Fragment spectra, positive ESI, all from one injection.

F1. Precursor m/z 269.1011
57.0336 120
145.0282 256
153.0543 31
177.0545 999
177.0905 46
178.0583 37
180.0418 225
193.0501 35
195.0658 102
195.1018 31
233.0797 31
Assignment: C13H17O6+; most likely C13H16O6 as [M+H]+. No structure assigned. Class: Cinnamic acids and derivatives. Estimated probability 0.97. RT = 492 s.
Annotated peaks: 195.0658 C10H11O4+ loss of C3H6O2 | 180.0418 C9H8O4+• | 177.0905 C11H13O2+ loss of C2H4O4 | 177.0545 C10H9O3+ loss of C3H8O3 | 145.0282 C9H5O2+ | 57.0336 C3H5O+
Candidates for C13H16O6 [M+H]+, with the chance of each: COc1cc(C=CC(=O)O)ccc1OCC(O)CO 0.14 | not listed 0.86

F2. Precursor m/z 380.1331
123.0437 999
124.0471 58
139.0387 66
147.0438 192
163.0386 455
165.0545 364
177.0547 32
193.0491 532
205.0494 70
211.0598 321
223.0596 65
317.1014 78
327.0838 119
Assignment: C18H22NO8+; most likely C18H18O8 as [M+NH4]+. No structure assigned. Estimated probability 1.00. RT = 501 s.
Annotated peaks: 317.1014 C17H17O6+ loss of CH5NO2 | 223.0596 C11H11O5+ | 211.0598 C10H11O5+ | 205.0494 C11H9O4+ | 193.0491 C10H9O4+ | 165.0545 C9H9O3+ | 163.0386 C9H7O3+ | 147.0438 C9H7O2+ | 139.0387 C7H7O3+ | 123.0437 C7H7O2+

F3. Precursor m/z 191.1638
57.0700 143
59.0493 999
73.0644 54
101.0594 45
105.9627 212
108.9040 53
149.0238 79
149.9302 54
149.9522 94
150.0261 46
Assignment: C10H23O3+; most likely C10H22O3 as [M+H]+. No structure assigned. Estimated probability 0.93. RT = 513 s.
Annotated peaks: 101.0594 C5H9O2+ loss of C5H14O | 73.0644 C4H9O+ | 59.0493 C3H7O+ | 57.0700 C4H9+
Candidates for C10H22O3 [M+H]+, with the chance of each: 1-(1-butoxypropan-2-yloxy)propan-2-ol, CCCCOCC(C)OCC(C)O 0.20 | 2-(2-butoxypropoxy)propan-1-ol, CCCCOC(C)COC(C)CO 0.04 | not listed 0.76

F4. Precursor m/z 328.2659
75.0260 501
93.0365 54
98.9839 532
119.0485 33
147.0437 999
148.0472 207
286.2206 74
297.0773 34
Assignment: Unknown. RT = 485 s

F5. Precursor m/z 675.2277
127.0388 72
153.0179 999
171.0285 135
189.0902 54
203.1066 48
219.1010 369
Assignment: Ion formula C33H39O15+; adduct and structure open. Estimated probability 0.96. RT = 510 s.
Annotated peaks: 219.1010 C13H15O3+ | 203.1066 C13H15O2+ | 189.0902 C12H13O2+ | 171.0285 C7H7O5+ | 153.0179 C7H5O4+ | 127.0388 C6H7O3+

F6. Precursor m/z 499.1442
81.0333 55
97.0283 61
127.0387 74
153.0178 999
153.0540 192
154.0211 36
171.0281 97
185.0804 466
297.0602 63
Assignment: Ion formula C22H27O13+; adduct and structure open. Class: Organooxygen compounds. Estimated probability 1.00. RT = 513 s.
Annotated peaks: 297.0602 C13H13O8+ | 185.0804 C9H13O4+ | 171.0281 C7H7O5+ | 153.0540 C8H9O3+ | 153.0178 C7H5O4+ | 127.0387 C6H7O3+ | 97.0283 C5H5O2+ | 81.0333 C5H5O+

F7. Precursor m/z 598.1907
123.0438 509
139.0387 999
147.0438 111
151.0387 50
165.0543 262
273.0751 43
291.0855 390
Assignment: C30H32NO12+; most likely C30H28O12 as [M+NH4]+. No structure assigned. Class: Flavonoids. Estimated probability 0.97. RT = 497 s.
Annotated peaks: 291.0855 C15H15O6+ | 273.0751 C15H13O5+ | 165.0543 C9H9O3+ | 151.0387 C8H7O3+ | 147.0438 C9H7O2+ | 139.0387 C7H7O3+ | 123.0438 C7H7O2+
Candidates for C30H28O12 [M+NH4]+, with the chance of each: Gambiriin A1, Oc1cc(O)c(CC(O)C(c2ccc(O)c(O)c2)c2c(O)cc(O)c3c2OC(c2ccc(O)c(O)c2)C(O)C3)c(O)c1 0.22 | Gambiriin A3, Oc1cc(O)c(CC(O)C(c2ccc(O)c(O)c2)c2c(O)cc3c(c2O)CC(O)C(c2ccc(O)c(O)c2)O3)c(O)c1 0.09 | not listed 0.69

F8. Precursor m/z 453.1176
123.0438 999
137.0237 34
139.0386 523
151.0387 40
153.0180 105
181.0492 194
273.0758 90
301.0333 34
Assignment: Best ion formula, uncertain: C24H21O9+. Estimated probability 0.83. RT = 480 s.
Annotated peaks: 273.0758 C15H13O5+ | 181.0492 C9H9O4+ | 153.0180 C7H5O4+ | 151.0387 C8H7O3+ | 139.0386 C7H7O3+ | 123.0438 C7H7O2+

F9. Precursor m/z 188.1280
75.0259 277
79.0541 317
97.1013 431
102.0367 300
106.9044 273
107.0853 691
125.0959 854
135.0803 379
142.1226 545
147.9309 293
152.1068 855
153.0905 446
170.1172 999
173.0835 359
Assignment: C9H18NO3+; most likely C9H17NO3 as [M+H]+. No structure assigned. Estimated probability 0.94. RT = 476 s.
Annotated peaks: 170.1172 C9H16NO2+ loss of H2O | 153.0905 C9H13O2+ loss of H2O + NH3 | 152.1068 C9H14NO+ loss of 2 H2O | 142.1226 C8H16NO+ loss of CH2O2 | 135.0803 C9H11O+ loss of 2 H2O + NH3 | 125.0959 C8H13O+ loss of CH5NO2 | 107.0853 C8H11+ loss of CH7NO3 | 97.1013 C7H13+ loss of C2H5NO3 | 79.0541 C6H7+
Candidates for C9H17NO3 [M+H]+, with the chance of each: 9-amino-9-oxononanoic acid, NC(=O)CCCCCCCC(=O)O 0.52 | 8-amino-7-oxononanoic acid, CC(N)C(=O)CCCCCC(=O)O 0.07 | 8-amino-2-methyl-8-oxooctanoic acid, CC(CCCCCC(N)=O)C(=O)O 0.05 | not listed 0.36

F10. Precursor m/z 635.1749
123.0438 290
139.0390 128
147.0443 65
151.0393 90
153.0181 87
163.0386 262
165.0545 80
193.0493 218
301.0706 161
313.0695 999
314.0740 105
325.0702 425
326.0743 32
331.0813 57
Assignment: Ion formula C33H31O13+; adduct and structure open. Estimated probability 0.98. RT = 499 s.
Annotated peaks: 331.0813 C17H15O7+ | 325.0702 C18H13O6+ | 313.0695 C17H13O6+ | 301.0706 C16H13O6+ | 193.0493 C10H9O4+ | 165.0545 C9H9O3+ | 163.0386 C9H7O3+ | 153.0181 C7H5O4+ | 151.0393 C8H7O3+ | 147.0443 C9H7O2+ | 139.0390 C7H7O3+ | 123.0438 C7H7O2+

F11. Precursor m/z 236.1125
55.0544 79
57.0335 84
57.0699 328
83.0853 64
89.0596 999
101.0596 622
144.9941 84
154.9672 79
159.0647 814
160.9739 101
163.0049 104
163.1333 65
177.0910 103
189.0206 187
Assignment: C9H18NO6+; most likely C9H14O6 as [M+NH4]+. No structure assigned. Estimated probability 0.97. RT = 507 s.
Annotated peaks: 159.0647 C7H11O4+ loss of C2H7NO2 | 101.0596 C5H9O2+ | 89.0596 C4H9O2+ | 83.0853 C6H11+ | 57.0699 C4H9+ | 57.0335 C3H5O+ | 55.0544 C4H7+
Candidates for C9H14O6 [M+NH4]+, with the chance of each: triacetin, CC(=O)OCC(COC(C)=O)OC(C)=O 0.11 | 1,1-diacetyloxypropan-2-yl acetate, CC(=O)OC(C)C(OC(C)=O)OC(C)=O 0.07 | not listed 0.82

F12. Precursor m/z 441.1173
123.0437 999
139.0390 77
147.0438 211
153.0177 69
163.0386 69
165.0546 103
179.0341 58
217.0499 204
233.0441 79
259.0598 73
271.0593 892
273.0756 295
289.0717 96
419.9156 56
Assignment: C23H21O9+; most likely C23H20O9 as [M+H]+. No structure assigned. Estimated probability 0.90. RT = 514 s.
Annotated peaks: 273.0756 C15H13O5+ | 271.0593 C15H11O5+ | 259.0598 C14H11O5+ | 233.0441 C12H9O5+ | 217.0499 C12H9O4+ | 179.0341 C9H7O4+ | 165.0546 C9H9O3+ | 163.0386 C9H7O3+ | 153.0177 C7H5O4+ | 147.0438 C9H7O2+ | 139.0390 C7H7O3+ | 123.0437 C7H7O2+

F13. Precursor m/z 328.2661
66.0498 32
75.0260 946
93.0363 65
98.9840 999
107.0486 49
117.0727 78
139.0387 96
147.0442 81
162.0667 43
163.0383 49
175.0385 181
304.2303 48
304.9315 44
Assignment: Unassigned. RT = 496 s

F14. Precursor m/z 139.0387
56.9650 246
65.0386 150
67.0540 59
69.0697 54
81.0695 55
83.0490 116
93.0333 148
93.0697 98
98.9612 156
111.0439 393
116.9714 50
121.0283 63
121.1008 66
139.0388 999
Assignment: Ion formula C7H7O3+; adduct and structure open. Possibly formed in the source. Estimated probability 1.00. RT = 484 s.
Annotated peaks: 139.0388 precursor | 121.0283 C7H5O2+ loss of H2O | 111.0439 C6H7O2+ loss of CO | 93.0333 C6H5O+ loss of CH2O2 | 83.0490 C5H7O+ loss of C2O2 | 67.0540 C5H7+ loss of C2O3 | 65.0386 C5H5+ loss of C2H2O3

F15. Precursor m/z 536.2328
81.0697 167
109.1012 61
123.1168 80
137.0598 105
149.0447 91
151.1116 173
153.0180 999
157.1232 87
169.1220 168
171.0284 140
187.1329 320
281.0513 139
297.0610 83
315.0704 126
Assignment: Best ion formula, uncertain: C23H38NO13+. Estimated probability 0.84. RT = 479 s.
Annotated peaks: 315.0704 C13H15O9+ | 281.0513 C12H11NO7+• | 187.1329 C10H19O3+ | 171.0284 C7H7O5+ | 169.1220 C10H17O2+ | 153.0180 C7H5O4+ | 151.1116 C10H15O+ | 149.0447 C5H9O5+ | 137.0598 C8H9O2+ | 123.1168 C9H15+ | 109.1012 C8H13+ | 81.0697 C6H9+

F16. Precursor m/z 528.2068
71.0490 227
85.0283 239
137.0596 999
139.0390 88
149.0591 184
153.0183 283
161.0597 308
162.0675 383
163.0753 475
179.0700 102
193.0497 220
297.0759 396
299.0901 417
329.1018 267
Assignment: C24H34NO12+; most likely C24H30O12 as [M+NH4]+. No structure assigned. Estimated probability 0.99. RT = 471 s.
Annotated peaks: 193.0497 C10H9O4+ | 179.0700 C10H11O3+ | 163.0753 C10H11O2+ | 162.0675 C10H10O2+• | 161.0597 C10H9O2+ | 153.0183 C7H5O4+ | 149.0591 C9H9O2+ | 139.0390 C7H7O3+ | 137.0596 C8H9O2+ | 85.0283 C4H5O2+ | 71.0490 C4H7O+
Candidates for C24H30O12 [M+NH4]+, with the chance of each: COc1cc(C(=O)O)ccc1OC(CO)C(O)c1ccc(OC2OC(C)C(O)C(O)C2O)c(OC)c1 (in silico) 0.10 | not listed 0.90

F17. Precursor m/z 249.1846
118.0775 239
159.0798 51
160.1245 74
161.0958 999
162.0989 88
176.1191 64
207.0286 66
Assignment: Ion formula C16H25O2+; adduct and structure open. Possibly formed in the source. Estimated probability 0.98. RT = 516 s.
Annotated peaks: 161.0958 C11H13O+ loss of C5H12O | 118.0775 C9H10+•

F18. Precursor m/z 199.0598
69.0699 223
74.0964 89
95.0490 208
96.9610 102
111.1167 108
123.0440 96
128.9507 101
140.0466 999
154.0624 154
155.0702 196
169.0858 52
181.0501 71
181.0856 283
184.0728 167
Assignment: C9H11O5+; most likely C9H10O5 as [M+H]+. No structure assigned. Estimated probability 0.97. RT = 475 s.
Annotated peaks: 181.0501 C9H9O4+ loss of H2O | 155.0702 C8H11O3+ loss of CO2 | 154.0624 C8H10O3+• | 140.0466 C7H8O3+• | 123.0440 C7H7O2+ loss of C2H4O3 | 95.0490 C6H7O+ | 69.0699 C5H9+
Candidates for C9H10O5 [M+H]+, with the chance of each: Syringic acid, COc1cc(C(=O)O)cc(OC)c1O 0.16 | 3-Hydroxy-4,5-dimethoxybenzoic acid, COc1cc(C(=O)O)cc(O)c1OC 0.14 | not listed 0.70

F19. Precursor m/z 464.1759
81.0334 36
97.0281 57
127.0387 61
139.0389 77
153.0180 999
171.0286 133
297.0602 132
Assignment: C19H30NO12+; most likely C19H26O12 as [M+NH4]+. No structure assigned. Estimated probability 0.95. RT = 494 s.
Annotated peaks: 171.0286 C7H7O5+ | 153.0180 C7H5O4+ | 139.0389 C7H7O3+ | 127.0387 C6H7O3+ | 97.0281 C5H5O2+

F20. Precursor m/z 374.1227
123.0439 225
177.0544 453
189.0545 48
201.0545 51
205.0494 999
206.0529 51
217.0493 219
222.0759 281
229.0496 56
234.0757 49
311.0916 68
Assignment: Ion formula C19H20NO7+; adduct and structure open. Estimated probability 1.00. RT = 482 s.
Annotated peaks: 311.0916 C18H15O5+ loss of CH5NO2 | 234.0757 C12H12NO4+ | 229.0496 C13H9O4+ | 222.0759 C11H12NO4+ | 217.0493 C12H9O4+ | 205.0494 C11H9O4+ | 201.0545 C12H9O3+ | 189.0545 C11H9O3+ | 177.0544 C10H9O3+ | 123.0439 C7H7O2+
Candidates for C19H19NO7 [M+H]+, with the chance of each: 6-(2-Pyrrolidinone-5-yl)-(-)-epicatechin, O=C1CCC(c2c(O)cc3c(c2O)CC(O)C(c2ccc(O)c(O)c2)O3)N1 0.16 | 8-(2-Pyrrolidinone-5-yl)-(-)-epicatechin, O=C1CCC(c2c(O)cc(O)c3c2OC(c2ccc(O)c(O)c2)C(O)C3)N1 0.11 | not listed 0.73

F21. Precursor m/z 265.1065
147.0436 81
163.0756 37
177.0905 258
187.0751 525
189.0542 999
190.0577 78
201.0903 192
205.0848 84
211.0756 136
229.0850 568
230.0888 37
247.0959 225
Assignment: Ion formula C14H17O5+; adduct and structure open. Estimated probability 1.00. RT = 517 s.
Annotated peaks: 247.0959 C14H15O4+ loss of H2O | 229.0850 C14H13O3+ loss of 2 H2O | 211.0756 C14H11O2+ loss of 3 H2O | 205.0848 C12H13O3+ loss of C2H4O2 | 201.0903 C13H13O2+ loss of CH2O2 + H2O | 189.0542 C11H9O3+ loss of C3H8O2 | 187.0751 C12H11O2+ loss of C2H6O3 | 177.0905 C11H13O2+ loss of C3H4O3 | 147.0436 C9H7O2+

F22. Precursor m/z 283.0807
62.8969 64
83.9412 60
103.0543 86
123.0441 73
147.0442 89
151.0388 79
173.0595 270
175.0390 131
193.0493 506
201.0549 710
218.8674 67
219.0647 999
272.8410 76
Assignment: C13H15O7+; most likely C13H14O7 as [M+H]+. No structure assigned. Estimated probability 0.91. RT = 517 s.
Annotated peaks: 219.0647 C12H11O4+ loss of CH2O2 + H2O | 201.0549 C12H9O3+ loss of CH6O4 | 193.0493 C10H9O4+ loss of C3H6O3 | 175.0390 C10H7O3+ | 173.0595 C11H9O2+ | 151.0388 C8H7O3+ | 147.0442 C9H7O2+ | 123.0441 C7H7O2+ | 103.0543 C8H7+

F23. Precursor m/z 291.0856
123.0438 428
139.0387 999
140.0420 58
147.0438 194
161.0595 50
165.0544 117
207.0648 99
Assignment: [M+H]+, C15H14O6, Oc1cc(O)c2c(c1)OC(c1ccc(O)c(O)c1)C(O)C2, epicatechin [level 2] The isomer 3`,4,4`,5,7-Pentahydroxyflavan (Oc1cc(O)c2c(c1)OC(c1ccc(O)c(O)c1)CC2O) fits about as well. RT = 474 s.
Annotated peaks: 207.0648 C11H11O4+ loss of C4H4O2 | 165.0544 C9H9O3+ | 161.0595 C10H9O2+ | 147.0438 C9H7O2+ | 139.0387 C7H7O3+ | 123.0438 C7H7O2+

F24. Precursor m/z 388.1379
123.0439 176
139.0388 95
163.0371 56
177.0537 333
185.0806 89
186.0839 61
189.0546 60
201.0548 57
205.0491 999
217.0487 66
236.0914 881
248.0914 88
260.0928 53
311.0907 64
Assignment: Level 3: related to the [M+H]+ ion of Puerins I-IV, CCN1C(=O)CCC1c1c(O)cc(O)c2c1OC(c1ccc(O)c(O)c1)C(O)C2, with -CH2 (-14.0157 Da). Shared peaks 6, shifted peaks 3. Likely C20H21NO7, observed as [M+H]+. The formula is firmer than the structure. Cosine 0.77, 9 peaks. RT = 500 s.
Annotated peaks: 311.0907 C18H15O5+ loss of C2H7NO2 | 248.0914 C13H14NO4+ | 236.0914 C12H14NO4+ | 205.0491 C11H9O4+ | 189.0546 C11H9O3+ | 177.0537 C10H9O3+ | 123.0439 C7H7O2+

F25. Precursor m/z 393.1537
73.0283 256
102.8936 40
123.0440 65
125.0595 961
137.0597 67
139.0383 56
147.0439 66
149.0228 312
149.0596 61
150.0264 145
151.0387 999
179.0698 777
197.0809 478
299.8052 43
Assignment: Ion formula C20H25O8+; adduct and structure open. Estimated probability 1.00. RT = 482 s.
Annotated peaks: 197.0809 C10H13O4+ | 179.0698 C10H11O3+ | 151.0387 C8H7O3+ | 149.0596 C9H9O2+ | 149.0228 C8H5O3+ | 147.0439 C9H7O2+ | 139.0383 C7H7O3+ | 137.0597 C8H9O2+ | 125.0595 C7H9O2+ | 123.0440 C7H7O2+ | 73.0283 C3H5O2+

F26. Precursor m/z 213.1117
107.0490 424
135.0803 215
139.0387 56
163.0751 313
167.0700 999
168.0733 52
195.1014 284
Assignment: Ion formula C11H17O4+; adduct and structure open. Class: Phenols. Estimated probability 1.00. RT = 488 s.
Annotated peaks: 195.1014 C11H15O3+ loss of H2O | 167.0700 C9H11O3+ loss of C2H6O | 163.0751 C10H11O2+ loss of CH6O2 | 139.0387 C7H7O3+ loss of C4H10O | 135.0803 C9H11O+ loss of C2H6O3 | 107.0490 C7H7O+

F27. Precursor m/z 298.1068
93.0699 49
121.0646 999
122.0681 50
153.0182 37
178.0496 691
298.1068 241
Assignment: C17H16NO4+; most likely C17H15NO4 as [M+H]+. No structure assigned. Estimated probability 0.84. RT = 472 s.
Annotated peaks: 298.1068 precursor | 178.0496 C9H8NO3+ | 121.0646 C8H9O+ | 93.0699 C7H9+
Candidates for C17H15NO4 [M+H]+, with the chance of each: Cc1cc(=O)oc2ccn(CCc3ccc(O)cc3)c(=O)c12 0.39 | not listed 0.61

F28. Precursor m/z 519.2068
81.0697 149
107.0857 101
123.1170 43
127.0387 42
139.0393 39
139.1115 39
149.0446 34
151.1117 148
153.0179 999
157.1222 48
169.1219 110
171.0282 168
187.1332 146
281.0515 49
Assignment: C23H35O13+; most likely C23H34O13 as [M+H]+. No structure assigned. Estimated probability 0.91. RT = 478 s.
Annotated peaks: 187.1332 C10H19O3+ | 171.0282 C7H7O5+ | 169.1219 C10H17O2+ | 157.1222 C9H17O2+ | 153.0179 C7H5O4+ | 151.1117 C10H15O+ | 127.0387 C6H7O3+ | 123.1170 C9H15+ | 107.0857 C8H11+ | 81.0697 C6H9+

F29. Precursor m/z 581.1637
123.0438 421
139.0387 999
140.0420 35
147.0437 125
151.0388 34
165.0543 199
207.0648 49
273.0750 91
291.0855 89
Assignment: Ion formula C30H29O12+; adduct and structure open. Class: Flavonoids. Estimated probability 1.00. RT = 487 s.
Annotated peaks: 291.0855 C15H15O6+ | 273.0750 C15H13O5+ | 207.0648 C11H11O4+ | 165.0543 C9H9O3+ | 147.0437 C9H7O2+ | 139.0387 C7H7O3+ | 123.0438 C7H7O2+
Candidates for C15H14O6 [2M+H]+, with the chance of each: epicatechin, Oc1cc(O)c2c(c1)OC(c1ccc(O)c(O)c1)C(O)C2 0.30 | not listed 0.70

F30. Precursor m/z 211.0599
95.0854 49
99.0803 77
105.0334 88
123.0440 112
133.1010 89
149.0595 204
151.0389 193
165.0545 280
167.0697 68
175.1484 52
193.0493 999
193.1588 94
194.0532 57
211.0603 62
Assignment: Ion formula C10H11O5+; adduct and structure open. Estimated probability 1.00. RT = 473 s.
Annotated peaks: 211.0603 precursor | 193.0493 C10H9O4+ loss of H2O | 167.0697 C9H11O3+ loss of CO2 | 165.0545 C9H9O3+ loss of CH2O2 | 151.0389 C8H7O3+ loss of C2H4O2 | 149.0595 C9H9O2+ loss of CH2O3 | 123.0440 C7H7O2+ loss of C3H4O3 | 105.0334 C7H5O+ | 95.0854 C7H11+

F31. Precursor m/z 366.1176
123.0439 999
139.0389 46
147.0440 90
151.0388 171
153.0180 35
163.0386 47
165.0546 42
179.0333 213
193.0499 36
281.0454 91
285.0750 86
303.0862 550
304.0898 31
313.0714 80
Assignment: C17H20NO8+; most likely C17H16O8 as [M+NH4]+. No structure assigned. Estimated probability 0.97. RT = 480 s.
Annotated peaks: 313.0714 C17H13O6+ loss of 2 H2O + NH3 | 303.0862 C16H15O6+ loss of CH5NO2 | 285.0750 C16H13O5+ loss of CH7NO3 | 179.0333 C9H7O4+ | 165.0546 C9H9O3+ | 163.0386 C9H7O3+ | 151.0388 C8H7O3+ | 147.0440 C9H7O2+ | 139.0389 C7H7O3+ | 123.0439 C7H7O2+

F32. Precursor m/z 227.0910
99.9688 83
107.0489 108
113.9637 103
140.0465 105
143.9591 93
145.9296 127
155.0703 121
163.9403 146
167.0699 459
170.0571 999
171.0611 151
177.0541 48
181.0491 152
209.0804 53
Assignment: C11H15O5+; most likely C11H14O5 as [M+H]+. No structure assigned. Estimated probability 0.98. RT = 513 s.
Annotated peaks: 209.0804 C11H13O4+ loss of H2O | 181.0491 C9H9O4+ loss of C2H6O | 177.0541 C10H9O3+ loss of CH6O2 | 170.0571 C8H10O4+• | 167.0699 C9H11O3+ loss of C2H4O2 | 155.0703 C8H11O3+ loss of C3H4O2 | 140.0465 C7H8O3+• | 107.0489 C7H7O+

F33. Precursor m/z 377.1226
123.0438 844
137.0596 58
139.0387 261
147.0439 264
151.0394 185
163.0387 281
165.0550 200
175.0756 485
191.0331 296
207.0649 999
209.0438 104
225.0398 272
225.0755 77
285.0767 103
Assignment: C19H21O8+; most likely C19H20O8 as [M+H]+. No structure assigned. Estimated probability 0.97. RT = 482 s.
Annotated peaks: 225.0755 C11H13O5+ | 225.0398 C10H9O6+ | 209.0438 C10H9O5+ | 207.0649 C11H11O4+ | 191.0331 C10H7O4+ | 175.0756 C11H11O2+ | 165.0550 C9H9O3+ | 163.0387 C9H7O3+ | 151.0394 C8H7O3+ | 147.0439 C9H7O2+ | 139.0387 C7H7O3+ | 137.0596 C8H9O2+ | 123.0438 C7H7O2+

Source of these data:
Organisms in the study include: Aspergillaceae sp., Meruliaceae sp.
MS platform: Q Exactive Plus
Material: unwetted wood shavings
Extract: 50/50 methanol/water
Title: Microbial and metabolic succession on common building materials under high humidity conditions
